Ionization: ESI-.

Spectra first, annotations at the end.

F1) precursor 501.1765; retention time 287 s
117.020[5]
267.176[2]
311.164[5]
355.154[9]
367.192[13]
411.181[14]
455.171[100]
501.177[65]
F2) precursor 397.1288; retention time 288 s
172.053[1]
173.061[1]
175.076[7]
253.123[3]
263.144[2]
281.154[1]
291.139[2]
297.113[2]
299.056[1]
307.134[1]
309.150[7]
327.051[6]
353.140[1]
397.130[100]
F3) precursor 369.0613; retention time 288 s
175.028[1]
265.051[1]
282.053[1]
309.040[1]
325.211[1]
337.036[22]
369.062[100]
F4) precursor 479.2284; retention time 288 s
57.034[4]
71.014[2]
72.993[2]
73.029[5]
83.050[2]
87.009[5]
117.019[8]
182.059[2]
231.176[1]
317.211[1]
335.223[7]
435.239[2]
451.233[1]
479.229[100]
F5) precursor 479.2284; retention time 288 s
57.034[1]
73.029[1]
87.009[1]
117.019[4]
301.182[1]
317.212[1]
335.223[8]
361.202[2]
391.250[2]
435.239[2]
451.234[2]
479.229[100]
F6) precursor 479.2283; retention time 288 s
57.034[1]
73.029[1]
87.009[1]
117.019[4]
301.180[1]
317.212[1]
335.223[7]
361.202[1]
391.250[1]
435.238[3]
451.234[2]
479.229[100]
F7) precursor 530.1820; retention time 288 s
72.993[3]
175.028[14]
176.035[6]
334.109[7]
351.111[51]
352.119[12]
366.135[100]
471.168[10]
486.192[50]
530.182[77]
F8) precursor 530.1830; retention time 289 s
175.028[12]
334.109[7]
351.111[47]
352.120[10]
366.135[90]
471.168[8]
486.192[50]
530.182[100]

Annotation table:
F1 (501.1765): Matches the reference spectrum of Dehydroaustinol. Formula C25H28O8, ion [M+HCOO]-, structure C=C1C2(C=CC(=O)OC2(C)C)CCC2(C)C13OC14C(=O)OC(C)(C(=C)C12C(=O)OC4C)C3O.
Peaks:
117.020 = C4H5O4-
355.154 = C21H23O5-
367.192 = C23H27O4-
411.181 = C24H27O6-
455.171 = C25H27O8-
501.177 = C26H29O10- precursor
F2 (397.1288): Likely formula C22H22O7 ([M-H]-, ion C22H21O7-). (p = 0.95).
Peaks:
172.053 = C11H8O2-•
173.061 = C11H9O2-
175.076 = C11H11O2-
253.123 = C17H17O2-
263.144 = C19H19O-
291.139 = C20H19O2-
297.113 = C18H17O4-
299.056 = C16H11O6-
307.134 = C20H19O3-
309.150 = C20H21O3-
327.051 = C17H11O7-
353.140 = C21H21O5-
397.130 = C22H21O7- precursor
Ranked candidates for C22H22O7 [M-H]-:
CC1C2C(=O)OC3OCC4=C(C32)C2C(C=C3C(=CC(=O)OC3(C)C)C3(CO3)C12)O4 (0.23)
O=C1OC(=O)C2C1C1CC2C2(CCCC3(CC4CC3C3C(=O)OC(=O)C43)C2=O)C1 (0.12)
O=C1OC(=O)C2C1C1CC2C2(CCC3(CC4CC3C3C(=O)OC(=O)C43)C(=O)C2)C1 (0.08)
CC1C2CC3(CCC4(CC5CC4C4C(=O)OC(=O)C54)C3=O)C1C1C(=O)OC(=O)C21 (0.05)
CC1OC(=O)c2coc3c2C1(C)C1=C(C3=O)C2CCC(=O)C2(C)CC1CC(=O)O (0.04)
none of these (0.48)
F3 (369.0613): Likely formula C19H14O8 ([M-H]-, ion C19H13O8-). (p = 0.99).
Peaks:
265.051 = C16H9O4-
309.040 = C17H9O6-
369.062 = C19H13O8- precursor
Ranked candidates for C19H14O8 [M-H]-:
COC(=O)C(=C1OC(=O)C(c2ccc(O)cc2)=C1O)c1ccc(O)c(O)c1 (0.13)
Suillusin, COC(=O)C12Oc3ccc(O)cc3C1C(=O)C(O)=C2c1ccc(O)c(O)c1 (0.10)
none of these (0.77)
F4 (479.2284): Ion formula probably C25H35O9-.
Peaks:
57.034 = C3H5O-
71.014 = C3H3O2-
72.993 = C2HO3-
73.029 = C3H5O2-
83.050 = C5H7O-
87.009 = C3H3O3-
117.019 = C4H5O4-
182.059 = C9H10O4-•
231.176 = C16H23O-
335.223 = C20H31O4-
435.239 = C24H35O7-
451.233 = C24H35O8-
479.229 = C25H35O9- precursor
F5 (479.2284): Ion formula C25H35O9-; adduct and structure open.
Peaks:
57.034 = C3H5O-
73.029 = C3H5O2-
87.009 = C3H3O3-
117.019 = C4H5O4-
317.212 = C20H29O3-
335.223 = C20H31O4-
361.202 = C21H29O5-
391.250 = C23H35O5-
435.239 = C24H35O7-
451.234 = C24H35O8-
479.229 = C25H35O9- precursor
F6 (479.2283): Ion formula C25H35O9-; adduct and structure open. (p = 0.98).
Peaks:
57.034 = C3H5O-
73.029 = C3H5O2-
87.009 = C3H3O3-
117.019 = C4H5O4-
301.180 = C19H25O3-
317.212 = C20H29O3-
335.223 = C20H31O4-
361.202 = C21H29O5-
391.250 = C23H35O5-
435.238 = C24H35O7-
451.234 = C24H35O8-
479.229 = C25H35O9- precursor
F7 (530.1820): Likely formula C30H29NO8 ([M-H]-, ion C30H28NO8-).
Peaks:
175.028 = C9H5NO3-•
176.035 = C9H6NO3-
334.109 = C20H16NO4-
351.111 = C20H17NO5-•
352.119 = C20H18NO5-
366.135 = C21H20NO5-
486.192 = C29H28NO6-
530.182 = C30H28NO8- precursor
F8 (530.1830): Likely formula C30H29NO8 ([M-H]-, ion C30H28NO8-). (p = 0.96).
Peaks:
175.028 = C9H5NO3-•
334.109 = C20H16NO4-
351.111 = C20H17NO5-•
352.120 = C20H18NO5-
366.135 = C21H20NO5-
486.192 = C29H28NO6-
530.182 = C30H28NO8- precursor
